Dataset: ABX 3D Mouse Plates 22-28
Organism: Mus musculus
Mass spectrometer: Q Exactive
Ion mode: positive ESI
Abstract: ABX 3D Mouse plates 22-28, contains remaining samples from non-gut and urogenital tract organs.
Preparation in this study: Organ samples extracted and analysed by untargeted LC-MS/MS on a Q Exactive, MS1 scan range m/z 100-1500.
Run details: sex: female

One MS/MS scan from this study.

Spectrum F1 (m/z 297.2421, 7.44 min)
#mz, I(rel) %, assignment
55.0547, 5, C4H7+
57.0704, 19, C4H9+
67.0547, 15, C5H7+
69.0703, 12, C5H9+
71.0858, 6, C5H11+
79.0544, 5, C6H7+
81.0700, 32, C6H9+
83.0856, 5, C6H11+
85.1014, 72, C6H13+
93.0700, 14, C7H9+
95.0856, 31, C7H11+
97.1013, 4, C7H13+
99.0804, 11, C6H11O+
107.0858, 6, C8H11+
109.1011, 19, C8H13+
113.0961, 100, C7H13O+
121.1013, 34, C9H13+
123.0806, 12, C8H11O+
125.0964, 12, C8H13O+
135.1171, 14, C10H15+
139.1122, 12, C9H15O+
141.1273, 20, C9H17O+
153.1270, 5, C10H17O+
155.1068, 63, C9H15O2+
223.2060, 11, C15H27O+ (C3H6O2 lost)
233.1905, 12, C16H25O+ (C2H8O2 lost)
251.2001, 35, C16H27O2+ (C2H6O lost)
297.2436, 6, C18H33O3+ (precursor)

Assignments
F1 (297.2421): Composition C18H33O3+; not identified further.
